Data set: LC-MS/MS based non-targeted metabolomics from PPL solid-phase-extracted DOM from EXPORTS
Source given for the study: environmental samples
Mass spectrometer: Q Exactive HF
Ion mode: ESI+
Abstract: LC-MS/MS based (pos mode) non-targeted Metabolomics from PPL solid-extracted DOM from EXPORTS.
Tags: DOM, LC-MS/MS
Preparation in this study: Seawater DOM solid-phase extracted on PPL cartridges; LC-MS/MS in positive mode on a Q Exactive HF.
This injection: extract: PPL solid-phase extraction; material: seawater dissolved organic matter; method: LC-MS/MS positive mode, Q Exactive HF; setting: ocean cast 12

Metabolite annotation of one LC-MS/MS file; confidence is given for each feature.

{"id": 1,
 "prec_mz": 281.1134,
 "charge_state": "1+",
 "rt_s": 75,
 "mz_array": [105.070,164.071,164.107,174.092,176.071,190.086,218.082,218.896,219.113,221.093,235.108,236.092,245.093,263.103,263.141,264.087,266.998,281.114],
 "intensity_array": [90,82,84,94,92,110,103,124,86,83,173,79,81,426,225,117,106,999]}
The ion is C13H17N2O5+.
Possible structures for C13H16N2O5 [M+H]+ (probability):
  Fumisoquin A, NC1CC(O)C2C(O)c3ccc(O)c(O)c3CN2C1=O (0.06)
  NC(Cc1ccc(C(=O)C(N)CC(=O)O)cc1)C(=O)O (0.04)
  something else (0.90)
Annotated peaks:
  281.114 precursor
  264.087 C13H14NO5+
  263.103 C13H15N2O4+
  245.093 C13H13N2O3+
  236.092 C12H14NO4+
  235.108 C12H15N2O3+
  221.093 C11H13N2O3+
  219.113 C12H15N2O2+
  218.082 C12H12NO3+
  176.071 C10H10NO2+
  174.092 C11H12NO+
  164.107 C10H14NO+
  164.071 C9H10NO2+
  105.070 C8H9+

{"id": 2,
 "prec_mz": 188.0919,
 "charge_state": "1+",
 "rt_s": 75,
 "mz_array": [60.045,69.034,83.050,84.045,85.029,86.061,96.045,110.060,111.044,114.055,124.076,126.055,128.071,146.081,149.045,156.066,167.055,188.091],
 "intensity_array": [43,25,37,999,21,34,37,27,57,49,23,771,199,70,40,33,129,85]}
The ion is C8H14NO4+. Class: Organooxygen compounds.
Annotated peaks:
  188.091 precursor
  146.081 C6H12NO3+
  128.071 C6H10NO2+
  126.055 C6H8NO2+
  114.055 C5H8NO2+
  111.044 C6H7O2+
  84.045 C4H6NO+
  60.045 C2H6NO+

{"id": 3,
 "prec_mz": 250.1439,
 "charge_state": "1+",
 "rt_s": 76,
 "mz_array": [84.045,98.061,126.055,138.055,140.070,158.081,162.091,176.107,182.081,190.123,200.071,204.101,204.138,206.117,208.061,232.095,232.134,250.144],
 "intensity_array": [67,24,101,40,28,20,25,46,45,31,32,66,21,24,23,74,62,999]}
The ion is C14H20NO3+.
Annotated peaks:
  250.144 precursor
  232.134 C14H18NO2+
  204.138 C13H18NO+
  190.123 C12H16NO+
  182.081 C9H12NO3+
  176.107 C11H14NO+
  162.091 C10H12NO+
  158.081 C7H12NO3+
  140.070 C7H10NO2+
  138.055 C7H8NO2+
  126.055 C6H8NO2+
  98.061 C5H8NO+
  84.045 C4H6NO+

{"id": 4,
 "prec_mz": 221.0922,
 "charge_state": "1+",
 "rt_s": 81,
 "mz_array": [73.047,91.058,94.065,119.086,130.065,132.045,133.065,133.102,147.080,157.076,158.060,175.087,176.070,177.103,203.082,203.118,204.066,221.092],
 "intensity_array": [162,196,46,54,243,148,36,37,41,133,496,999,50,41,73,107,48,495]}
The ion is C11H13N2O3+.
Annotated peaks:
  221.092 precursor
  204.066 C11H10NO3+
  203.082 C11H11N2O2+
  177.103 C10H13N2O+
  176.070 C10H10NO2+
  175.087 C10H11N2O+
  158.060 C10H8NO+
  157.076 C10H9N2+
  147.080 C10H11O+
  132.045 C8H6NO+
  130.065 C9H8N+
  119.086 C9H11+
  94.065 C6H8N+

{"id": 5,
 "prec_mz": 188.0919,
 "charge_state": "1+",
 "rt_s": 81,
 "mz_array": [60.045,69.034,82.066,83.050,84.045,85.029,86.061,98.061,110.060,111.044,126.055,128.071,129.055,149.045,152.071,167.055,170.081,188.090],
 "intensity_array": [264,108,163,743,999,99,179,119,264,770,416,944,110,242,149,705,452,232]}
The ion is C8H14NO4+. Class: Organooxygen compounds.
Annotated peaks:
  170.081 C8H12NO3+
  152.071 C8H10NO2+
  129.055 C6H9O3+
  128.071 C6H10NO2+
  126.055 C6H8NO2+
  111.044 C6H7O2+
  110.060 C6H8NO+
  98.061 C5H8NO+
  86.061 C4H8NO+
  85.029 C4H5O2+
  84.045 C4H6NO+
  83.050 C5H7O+
  82.066 C5H8N+
  69.034 C4H5O+
  60.045 C2H6NO+

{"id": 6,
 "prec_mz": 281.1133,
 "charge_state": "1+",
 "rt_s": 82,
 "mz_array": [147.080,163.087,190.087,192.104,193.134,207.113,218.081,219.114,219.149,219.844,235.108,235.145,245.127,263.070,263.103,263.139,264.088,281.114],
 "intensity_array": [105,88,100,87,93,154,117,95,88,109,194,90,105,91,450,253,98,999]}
The ion is C13H17N2O5+.
Annotated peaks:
  281.114 precursor
  264.088 C13H14NO5+
  263.103 C13H15N2O4+
  235.108 C12H15N2O3+
  219.114 C12H15N2O2+
  218.081 C12H12NO3+
  207.113 C11H15N2O2+
  193.134 C11H17N2O+
  190.087 C11H12NO2+
  163.087 C9H11N2O+
  147.080 C10H11O+

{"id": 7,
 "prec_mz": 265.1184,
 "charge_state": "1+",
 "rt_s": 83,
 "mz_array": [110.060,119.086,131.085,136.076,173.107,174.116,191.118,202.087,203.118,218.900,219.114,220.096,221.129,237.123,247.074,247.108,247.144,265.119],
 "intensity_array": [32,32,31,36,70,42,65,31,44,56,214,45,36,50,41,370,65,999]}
The ion is C13H17N2O4+.
Annotated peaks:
  265.119 precursor
  247.108 C13H15N2O3+
  221.129 C12H17N2O2+
  219.114 C12H15N2O2+
  203.118 C12H15N2O+
  202.087 C12H12NO2+
  191.118 C11H15N2O+
  174.116 C11H14N2+•
  173.107 C11H13N2+
  136.076 C8H10NO+
  131.085 C10H11+
  119.086 C9H11+
  110.060 C6H8NO+

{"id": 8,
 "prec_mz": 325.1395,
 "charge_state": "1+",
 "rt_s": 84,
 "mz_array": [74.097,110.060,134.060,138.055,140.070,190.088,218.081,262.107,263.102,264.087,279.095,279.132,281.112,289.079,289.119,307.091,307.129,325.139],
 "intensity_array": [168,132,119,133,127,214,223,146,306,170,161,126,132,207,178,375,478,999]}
The ion is C15H21N2O6+.
Annotated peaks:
  325.139 precursor
  307.129 C15H19N2O5+
  289.119 C15H17N2O4+
  264.087 C13H14NO5+
  218.081 C12H12NO3+
  190.088 C11H12NO2+
  140.070 C7H10NO2+
  138.055 C7H8NO2+
  134.060 C8H8NO+
  110.060 C6H8NO+
  74.097 C4H12N+
